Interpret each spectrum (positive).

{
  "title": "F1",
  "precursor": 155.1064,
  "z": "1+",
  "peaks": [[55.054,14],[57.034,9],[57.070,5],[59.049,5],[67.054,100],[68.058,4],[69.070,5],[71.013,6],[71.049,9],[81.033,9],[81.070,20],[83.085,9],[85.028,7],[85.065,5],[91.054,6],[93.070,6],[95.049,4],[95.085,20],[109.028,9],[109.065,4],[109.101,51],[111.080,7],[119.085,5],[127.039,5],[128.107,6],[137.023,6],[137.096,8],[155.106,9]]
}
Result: C9H15O2+; most likely C9H14O2 as [M+H]+. No structure assigned. Retention time: 0.1 min.
Annotated peaks: 55.054: C4H7+ | 57.034: C3H5O+ | 57.070: C4H9+ | 59.049: C3H7O+ | 67.054: C5H7+ | 69.070: C5H9+ | 71.013: C3H3O2+ | 71.049: C4H7O+ | 81.033: C5H5O+ | 81.070: C6H9+ | 83.085: C6H11+ | 85.028: C4H5O2+ | 85.065: C5H9O+ | 91.054: C7H7+ | 93.070: C7H9+ | 95.049: C6H7O+ | 95.085: C7H11+ | 109.101: C8H13+ | 111.080: C7H11O+ | 119.085: C9H11+ | 137.096: C9H13O+ | 155.106: C9H15O2+ (precursor)

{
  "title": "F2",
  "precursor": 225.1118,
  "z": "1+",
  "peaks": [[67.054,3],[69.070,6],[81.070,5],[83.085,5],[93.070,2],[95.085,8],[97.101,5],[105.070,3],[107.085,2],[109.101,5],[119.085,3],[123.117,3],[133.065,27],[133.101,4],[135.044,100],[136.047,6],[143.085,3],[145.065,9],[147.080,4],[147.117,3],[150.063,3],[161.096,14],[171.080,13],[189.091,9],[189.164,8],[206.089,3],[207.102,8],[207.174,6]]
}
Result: Composition C12H17O4+; not identified further. Retention time: 0.1 min.
Annotated peaks: 69.070: C5H9+ | 81.070: C6H9+ | 83.085: C6H11+ | 95.085: C7H11+ | 97.101: C7H13+ | 109.101: C8H13+ | 133.065: C9H9O+ | 135.044: C8H7O2+ | 145.065: C10H9O+ | 161.096: C11H13O+ | 171.080: C12H11O+ | 189.091: C12H13O2+ | 207.102: C12H15O3+

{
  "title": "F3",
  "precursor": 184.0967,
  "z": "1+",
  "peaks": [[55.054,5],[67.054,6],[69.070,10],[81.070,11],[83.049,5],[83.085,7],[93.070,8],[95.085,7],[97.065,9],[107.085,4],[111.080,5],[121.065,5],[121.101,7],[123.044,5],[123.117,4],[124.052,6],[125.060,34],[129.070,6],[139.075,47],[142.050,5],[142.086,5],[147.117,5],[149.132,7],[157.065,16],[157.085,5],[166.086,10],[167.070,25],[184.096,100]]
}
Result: C9H14NO3+; most likely C9H13NO3 as [M+H]+. No structure assigned. Retention time: 0.1 min.
Candidates for C9H13NO3 [M+H]+, with the chance of each: 3-Aipta, CC(=O)C1=C(O)C(C(C)C)NC1=O 19% | not listed 81%
Annotated peaks: 55.054: C4H7+ | 67.054: C5H7+ | 69.070: C5H9+ | 81.070: C6H9+ | 83.049: C5H7O+ | 83.085: C6H11+ | 93.070: C7H9+ | 95.085: C7H11+ | 97.065: C6H9O+ | 107.085: C8H11+ | 111.080: C7H11O+ | 121.065: C8H9O+ | 123.044: C7H7O2+ | 124.052: C7H8O2+• | 125.060: C7H9O2+ | 139.075: C8H11O2+ | 142.050: C6H8NO3+ | 142.086: C7H12NO2+ | 157.085: C8H13O3+ | 166.086: C9H12NO2+ | 167.070: C9H11O3+ | 184.096: C9H14NO3+ (precursor)

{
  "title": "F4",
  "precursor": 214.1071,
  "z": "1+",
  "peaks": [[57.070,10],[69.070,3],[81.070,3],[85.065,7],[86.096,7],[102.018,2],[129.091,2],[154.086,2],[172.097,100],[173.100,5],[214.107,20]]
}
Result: Composition C10H16NO4+; not identified further. Retention time: 0.1 min.
Annotated peaks: 57.070: C4H9+ | 85.065: C5H9O+ | 86.096: C5H12N+ | 172.097: C8H14NO3+ | 214.107: C10H16NO4+ (precursor)

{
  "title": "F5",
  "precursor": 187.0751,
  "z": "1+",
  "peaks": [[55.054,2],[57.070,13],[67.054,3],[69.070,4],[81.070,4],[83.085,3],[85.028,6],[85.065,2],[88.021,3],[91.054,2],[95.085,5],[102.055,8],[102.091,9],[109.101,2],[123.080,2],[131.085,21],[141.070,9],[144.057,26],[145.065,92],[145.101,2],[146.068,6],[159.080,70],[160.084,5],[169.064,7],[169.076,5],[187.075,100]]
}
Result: Composition C12H11O2+; not identified further. Retention time: 0.1 min.
Annotated peaks: 85.028: C4H5O2+ | 131.085: C10H11+ | 141.070: C11H9+ | 144.057: C10H8O+• | 145.065: C10H9O+ | 159.080: C11H11O+ | 169.064: C12H9O+ | 187.075: C12H11O2+ (precursor)

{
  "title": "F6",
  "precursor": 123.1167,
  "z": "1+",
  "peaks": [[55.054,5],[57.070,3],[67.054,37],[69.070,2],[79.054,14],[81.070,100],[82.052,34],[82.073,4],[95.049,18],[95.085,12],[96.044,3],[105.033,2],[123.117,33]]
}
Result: Composition C9H15+; not identified further. Retention time: 0.1 min.
Annotated peaks: 55.054: C4H7+ | 67.054: C5H7+ | 79.054: C6H7+ | 81.070: C6H9+ | 95.085: C7H11+ | 123.117: C9H15+ (precursor)

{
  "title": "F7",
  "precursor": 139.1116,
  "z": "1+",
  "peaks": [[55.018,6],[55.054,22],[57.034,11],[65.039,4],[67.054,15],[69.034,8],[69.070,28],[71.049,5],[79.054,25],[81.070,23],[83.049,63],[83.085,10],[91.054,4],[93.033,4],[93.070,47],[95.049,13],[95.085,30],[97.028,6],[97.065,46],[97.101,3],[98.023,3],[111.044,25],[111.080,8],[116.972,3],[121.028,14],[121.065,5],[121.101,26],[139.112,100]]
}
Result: Composition C9H15O+; not identified further. Retention time: 0.1 min.
Annotated peaks: 55.018: C3H3O+ | 55.054: C4H7+ | 57.034: C3H5O+ | 65.039: C5H5+ | 67.054: C5H7+ | 69.034: C4H5O+ | 69.070: C5H9+ | 71.049: C4H7O+ | 79.054: C6H7+ | 81.070: C6H9+ | 83.049: C5H7O+ | 83.085: C6H11+ | 91.054: C7H7+ | 93.070: C7H9+ | 95.049: C6H7O+ | 95.085: C7H11+ | 97.065: C6H9O+ | 97.101: C7H13+ | 111.080: C7H11O+ | 121.101: C9H13+ | 139.112: C9H15O+ (precursor)

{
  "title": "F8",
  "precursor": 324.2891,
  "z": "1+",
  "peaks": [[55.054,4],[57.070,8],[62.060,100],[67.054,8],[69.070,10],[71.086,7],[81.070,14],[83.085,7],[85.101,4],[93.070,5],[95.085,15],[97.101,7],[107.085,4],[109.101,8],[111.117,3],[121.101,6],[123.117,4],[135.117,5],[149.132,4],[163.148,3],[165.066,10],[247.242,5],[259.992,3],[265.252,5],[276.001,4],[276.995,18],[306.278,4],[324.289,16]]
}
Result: N-acylethanolamine; NAE 18:2; C20H37NO2; [M+H]+. Double-bond position and branching are not determined. Retention time: 0.1 min.
Annotated peaks: 57.070: C4H9+ | 62.060: C2H8NO+ | 67.054: C5H7+ | 69.070: C5H9+ | 71.086: C5H11+ | 81.070: C6H9+ | 83.085: C6H11+ | 93.070: C7H9+ | 95.085: C7H11+ | 97.101: C7H13+ | 107.085: C8H11+ | 109.101: C8H13+ | 121.101: C9H13+ | 135.117: C10H15+ | 247.242: C18H31+ | 265.252: C18H33O+ | 324.289: C20H38NO2+ (precursor)

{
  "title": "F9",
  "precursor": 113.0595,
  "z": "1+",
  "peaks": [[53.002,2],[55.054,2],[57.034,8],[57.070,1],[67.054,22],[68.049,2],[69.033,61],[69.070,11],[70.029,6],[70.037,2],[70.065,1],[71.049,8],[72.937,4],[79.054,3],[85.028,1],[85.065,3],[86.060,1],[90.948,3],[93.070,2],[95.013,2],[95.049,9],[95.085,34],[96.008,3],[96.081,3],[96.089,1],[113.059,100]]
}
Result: Composition C6H9O2+; not identified further. Retention time: 0.1 min.
Candidates for C6H10O3 [M+H-H2O]+, with the chance of each: (Hydroxyethyl)methacrylate, C=C(C)C(=O)OCCO 14% | not listed 86%
Annotated peaks: 57.034: C3H5O+ | 67.054: C5H7+ | 69.033: C4H5O+ | 69.070: C5H9+ | 71.049: C4H7O+ | 85.065: C5H9O+ | 95.049: C6H7O+ | 113.059: C6H9O2+ (precursor)

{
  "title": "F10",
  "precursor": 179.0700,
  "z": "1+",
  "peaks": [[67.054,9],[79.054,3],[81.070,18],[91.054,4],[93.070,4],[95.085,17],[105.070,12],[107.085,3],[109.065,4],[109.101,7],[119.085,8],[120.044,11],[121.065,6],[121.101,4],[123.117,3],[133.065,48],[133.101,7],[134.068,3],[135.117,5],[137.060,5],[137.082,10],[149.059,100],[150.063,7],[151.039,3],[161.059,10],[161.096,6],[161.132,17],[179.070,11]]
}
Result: C10H11O3+; most likely C10H10O3 as [M+H]+. No structure assigned. Retention time: 0.1 min.
Annotated peaks: 67.054: C5H7+ | 81.070: C6H9+ | 95.085: C7H11+ | 105.070: C8H9+ | 109.065: C7H9O+ | 121.065: C8H9O+ | 133.065: C9H9O+ | 137.060: C8H9O2+ | 149.059: C9H9O2+ | 161.059: C10H9O2+ | 179.070: C10H11O3+ (precursor)

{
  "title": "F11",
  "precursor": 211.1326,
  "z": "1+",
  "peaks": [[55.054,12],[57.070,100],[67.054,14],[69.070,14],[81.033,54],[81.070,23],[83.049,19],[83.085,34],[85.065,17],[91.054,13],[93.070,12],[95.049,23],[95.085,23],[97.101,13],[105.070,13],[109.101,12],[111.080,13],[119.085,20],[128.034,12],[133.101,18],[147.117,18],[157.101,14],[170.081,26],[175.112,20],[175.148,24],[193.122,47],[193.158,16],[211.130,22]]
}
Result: Composition C12H19O3+; not identified further. Retention time: 0.1 min.
Annotated peaks: 55.054: C4H7+ | 57.070: C4H9+ | 67.054: C5H7+ | 69.070: C5H9+ | 81.033: C5H5O+ | 81.070: C6H9+ | 83.049: C5H7O+ | 83.085: C6H11+ | 85.065: C5H9O+ | 91.054: C7H7+ | 93.070: C7H9+ | 95.049: C6H7O+ | 95.085: C7H11+ | 97.101: C7H13+ | 105.070: C8H9+ | 109.101: C8H13+ | 111.080: C7H11O+ | 119.085: C9H11+ | 133.101: C10H13+ | 147.117: C11H15+ | 157.101: C12H13+ | 175.112: C12H15O+ | 193.122: C12H17O2+

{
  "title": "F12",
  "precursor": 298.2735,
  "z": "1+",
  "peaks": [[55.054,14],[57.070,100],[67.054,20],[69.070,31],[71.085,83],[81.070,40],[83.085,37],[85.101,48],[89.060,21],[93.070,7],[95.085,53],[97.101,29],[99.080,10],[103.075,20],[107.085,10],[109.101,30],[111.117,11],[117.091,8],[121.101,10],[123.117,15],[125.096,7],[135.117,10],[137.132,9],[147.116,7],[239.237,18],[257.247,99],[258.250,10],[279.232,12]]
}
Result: Composition C18H36NO2+; not identified further. Retention time: 0.1 min.
Annotated peaks: 55.054: C4H7+ | 57.070: C4H9+ | 67.054: C5H7+ | 69.070: C5H9+ | 71.085: C5H11+ | 81.070: C6H9+ | 83.085: C6H11+ | 85.101: C6H13+ | 93.070: C7H9+ | 95.085: C7H11+ | 97.101: C7H13+ | 99.080: C6H11O+ | 103.075: C5H11O2+ | 107.085: C8H11+ | 109.101: C8H13+ | 111.117: C8H15+ | 117.091: C6H13O2+ | 121.101: C9H13+ | 123.117: C9H15+ | 125.096: C8H13O+ | 135.117: C10H15+ | 137.132: C10H17+ | 147.116: C11H15+ | 239.237: C16H31O+ | 257.247: C16H33O2+

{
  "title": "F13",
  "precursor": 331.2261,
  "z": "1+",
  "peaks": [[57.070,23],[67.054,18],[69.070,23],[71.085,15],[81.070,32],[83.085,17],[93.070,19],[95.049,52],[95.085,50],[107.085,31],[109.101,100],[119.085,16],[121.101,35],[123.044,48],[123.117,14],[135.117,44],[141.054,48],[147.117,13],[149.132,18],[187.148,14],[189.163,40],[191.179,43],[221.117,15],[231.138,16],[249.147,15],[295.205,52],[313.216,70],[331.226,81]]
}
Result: Composition C21H31O3+; not identified further. Likely class: Prenol lipids. Retention time: 0.1 min.
Annotated peaks: 57.070: C4H9+ | 67.054: C5H7+ | 69.070: C5H9+ | 71.085: C5H11+ | 81.070: C6H9+ | 83.085: C6H11+ | 93.070: C7H9+ | 95.049: C6H7O+ | 95.085: C7H11+ | 107.085: C8H11+ | 109.101: C8H13+ | 119.085: C9H11+ | 121.101: C9H13+ | 123.044: C7H7O2+ | 123.117: C9H15+ | 135.117: C10H15+ | 141.054: C7H9O3+ | 147.117: C11H15+ | 149.132: C11H17+ | 187.148: C14H19+ | 189.163: C14H21+ | 191.179: C14H23+ | 221.117: C13H17O3+ | 231.138: C15H19O2+ | 249.147: C15H21O3+ | 295.205: C21H27O+ | 313.216: C21H29O2+ | 331.226: C21H31O3+ (precursor)

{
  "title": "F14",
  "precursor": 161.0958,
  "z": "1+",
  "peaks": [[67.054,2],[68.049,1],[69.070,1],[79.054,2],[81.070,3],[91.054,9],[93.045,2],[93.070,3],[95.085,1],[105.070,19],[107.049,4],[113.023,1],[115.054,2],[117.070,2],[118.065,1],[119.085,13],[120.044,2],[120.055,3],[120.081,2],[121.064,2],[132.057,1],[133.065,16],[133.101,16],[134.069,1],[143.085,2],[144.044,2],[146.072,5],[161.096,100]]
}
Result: Formula only (level 4): ion C11H13O+; adduct uncertain. Retention time: 0.1 min.
Annotated peaks: 67.054: C5H7+ | 69.070: C5H9+ | 79.054: C6H7+ | 81.070: C6H9+ | 91.054: C7H7+ | 93.070: C7H9+ | 95.085: C7H11+ | 105.070: C8H9+ | 107.049: C7H7O+ | 115.054: C9H7+ | 117.070: C9H9+ | 119.085: C9H11+ | 121.064: C8H9O+ | 133.065: C9H9O+ | 133.101: C10H13+ | 143.085: C11H11+ | 146.072: C10H10O+• | 161.096: C11H13O+ (precursor)

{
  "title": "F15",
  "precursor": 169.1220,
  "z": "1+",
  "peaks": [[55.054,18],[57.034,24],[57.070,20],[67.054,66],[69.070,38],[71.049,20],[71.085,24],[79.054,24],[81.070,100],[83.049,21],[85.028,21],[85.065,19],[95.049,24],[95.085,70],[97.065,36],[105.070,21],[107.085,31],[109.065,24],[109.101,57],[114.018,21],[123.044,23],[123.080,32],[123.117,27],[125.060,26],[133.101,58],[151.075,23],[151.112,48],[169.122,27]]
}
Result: Formula only (level 4): ion C10H17O2+; adduct uncertain. Retention time: 0.1 min.
Annotated peaks: 55.054: C4H7+ | 57.034: C3H5O+ | 57.070: C4H9+ | 67.054: C5H7+ | 69.070: C5H9+ | 71.049: C4H7O+ | 71.085: C5H11+ | 79.054: C6H7+ | 81.070: C6H9+ | 83.049: C5H7O+ | 85.028: C4H5O2+ | 85.065: C5H9O+ | 95.049: C6H7O+ | 95.085: C7H11+ | 97.065: C6H9O+ | 105.070: C8H9+ | 107.085: C8H11+ | 109.065: C7H9O+ | 109.101: C8H13+ | 123.080: C8H11O+ | 123.117: C9H15+ | 125.060: C7H9O2+ | 133.101: C10H13+ | 151.112: C10H15O+ | 169.122: C10H17O2+ (precursor)

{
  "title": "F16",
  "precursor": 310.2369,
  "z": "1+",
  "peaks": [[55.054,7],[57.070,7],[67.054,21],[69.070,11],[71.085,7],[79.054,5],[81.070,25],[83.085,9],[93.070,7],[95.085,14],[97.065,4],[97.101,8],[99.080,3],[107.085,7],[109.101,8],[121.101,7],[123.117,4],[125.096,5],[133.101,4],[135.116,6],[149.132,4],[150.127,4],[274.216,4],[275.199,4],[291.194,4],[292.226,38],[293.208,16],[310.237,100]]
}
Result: Composition C18H32NO3+; not identified further. Retention time: 0.1 min.
Annotated peaks: 55.054: C4H7+ | 57.070: C4H9+ | 67.054: C5H7+ | 69.070: C5H9+ | 71.085: C5H11+ | 79.054: C6H7+ | 81.070: C6H9+ | 83.085: C6H11+ | 93.070: C7H9+ | 95.085: C7H11+ | 97.065: C6H9O+ | 97.101: C7H13+ | 99.080: C6H11O+ | 107.085: C8H11+ | 109.101: C8H13+ | 121.101: C9H13+ | 123.117: C9H15+ | 125.096: C8H13O+ | 133.101: C10H13+ | 135.116: C10H15+ | 149.132: C11H17+ | 150.127: C10H16N+ | 274.216: C18H28NO+ | 292.226: C18H30NO2+ | 310.237: C18H32NO3+ (precursor)

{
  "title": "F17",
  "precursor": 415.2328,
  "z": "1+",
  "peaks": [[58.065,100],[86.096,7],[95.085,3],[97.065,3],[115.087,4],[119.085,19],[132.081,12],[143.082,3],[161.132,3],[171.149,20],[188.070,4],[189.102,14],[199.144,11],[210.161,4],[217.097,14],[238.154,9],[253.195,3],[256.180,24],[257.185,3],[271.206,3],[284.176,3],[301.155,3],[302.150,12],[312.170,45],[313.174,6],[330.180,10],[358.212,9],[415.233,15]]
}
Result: Tentative: Tentoxin (C22H30N4O4, [M+H]+), CC(C)CC1NC(=O)C(C)N(C)C(=O)CNC(=O)C(=Cc2ccccc2)N(C)C1=O, or a close isomer. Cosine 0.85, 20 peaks. Retention time: 0.1 min.
Annotated peaks: 58.065: C3H8N+ | 86.096: C5H12N+ | 115.087: C5H11N2O+ | 132.081: C9H10N+ | 143.082: C6H11N2O2+ | 171.149: C9H19N2O+ | 188.070: C11H10NO2+ | 189.102: C11H13N2O+ | 199.144: C10H19N2O2+ | 217.097: C12H13N2O2+ | 238.154: C12H20N3O2+ | 256.180: C16H22N3+ | 284.176: C17H22N3O+ | 301.155: C17H21N2O3+ | 302.150: C16H20N3O3+ | 312.170: C18H22N3O2+ | 330.180: C18H24N3O3+ | 358.212: C20H28N3O3+ | 415.233: C22H31N4O4+ (precursor)

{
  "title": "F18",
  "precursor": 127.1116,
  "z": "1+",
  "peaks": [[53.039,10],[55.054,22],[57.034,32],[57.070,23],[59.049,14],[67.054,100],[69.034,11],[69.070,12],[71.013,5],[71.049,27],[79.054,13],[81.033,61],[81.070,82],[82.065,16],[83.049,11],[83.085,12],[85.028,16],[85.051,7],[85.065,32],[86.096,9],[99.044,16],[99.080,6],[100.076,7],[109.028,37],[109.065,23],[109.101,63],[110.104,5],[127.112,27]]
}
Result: C8H15O+; most likely C8H14O as [M+H]+. No structure assigned. Retention time: 0.1 min.
Annotated peaks: 53.039: C4H5+ | 55.054: C4H7+ | 57.034: C3H5O+ | 57.070: C4H9+ | 59.049: C3H7O+ | 67.054: C5H7+ | 69.034: C4H5O+ | 69.070: C5H9+ | 71.049: C4H7O+ | 79.054: C6H7+ | 81.070: C6H9+ | 83.049: C5H7O+ | 83.085: C6H11+ | 85.065: C5H9O+ | 99.080: C6H11O+ | 109.101: C8H13+ | 127.112: C8H15O+ (precursor)

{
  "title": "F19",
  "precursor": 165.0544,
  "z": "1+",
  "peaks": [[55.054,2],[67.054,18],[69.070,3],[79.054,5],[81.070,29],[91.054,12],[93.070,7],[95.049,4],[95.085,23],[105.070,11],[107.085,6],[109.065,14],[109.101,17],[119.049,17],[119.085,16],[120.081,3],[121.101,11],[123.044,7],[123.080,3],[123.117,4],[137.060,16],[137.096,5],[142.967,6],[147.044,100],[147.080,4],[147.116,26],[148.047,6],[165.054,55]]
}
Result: Composition C9H9O3+; not identified further. Retention time: 0.1 min.
Annotated peaks: 67.054: C5H7+ | 79.054: C6H7+ | 81.070: C6H9+ | 91.054: C7H7+ | 93.070: C7H9+ | 95.049: C6H7O+ | 109.065: C7H9O+ | 119.049: C8H7O+ | 123.044: C7H7O2+ | 137.060: C8H9O2+ | 147.044: C9H7O2+ | 165.054: C9H9O3+ (precursor)

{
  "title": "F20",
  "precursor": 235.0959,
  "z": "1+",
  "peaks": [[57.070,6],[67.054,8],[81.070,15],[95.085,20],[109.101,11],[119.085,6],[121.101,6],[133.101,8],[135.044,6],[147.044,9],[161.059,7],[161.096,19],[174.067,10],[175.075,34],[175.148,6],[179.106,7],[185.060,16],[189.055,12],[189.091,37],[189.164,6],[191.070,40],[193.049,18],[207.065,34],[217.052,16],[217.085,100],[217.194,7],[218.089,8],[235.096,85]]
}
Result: Composition C13H15O4+; not identified further. Retention time: 0.1 min.
Annotated peaks: 57.070: C4H9+ | 67.054: C5H7+ | 81.070: C6H9+ | 95.085: C7H11+ | 119.085: C9H11+ | 121.101: C9H13+ | 133.101: C10H13+ | 135.044: C8H7O2+ | 147.044: C9H7O2+ | 161.059: C10H9O2+ | 161.096: C11H13O+ | 174.067: C11H10O2+• | 175.075: C11H11O2+ | 179.106: C11H15O2+ | 185.060: C12H9O2+ | 189.055: C11H9O3+ | 189.091: C12H13O2+ | 191.070: C11H11O3+ | 193.049: C10H9O4+ | 207.065: C11H11O4+ | 217.085: C13H13O3+ | 235.096: C13H15O4+ (precursor)

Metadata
Instrument: Q Exactive
Study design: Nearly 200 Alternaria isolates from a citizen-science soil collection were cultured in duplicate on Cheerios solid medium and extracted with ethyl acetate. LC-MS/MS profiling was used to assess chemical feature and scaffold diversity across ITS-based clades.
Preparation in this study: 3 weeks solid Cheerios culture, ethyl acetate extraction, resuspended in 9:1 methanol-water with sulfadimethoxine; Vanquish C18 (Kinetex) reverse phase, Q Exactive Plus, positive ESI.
Run type: pooled QC
Method: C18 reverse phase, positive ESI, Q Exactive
Title: Chemical and Genetic Fungal Diversity
Keywords: LCMS, ALTERNARIA
Accession: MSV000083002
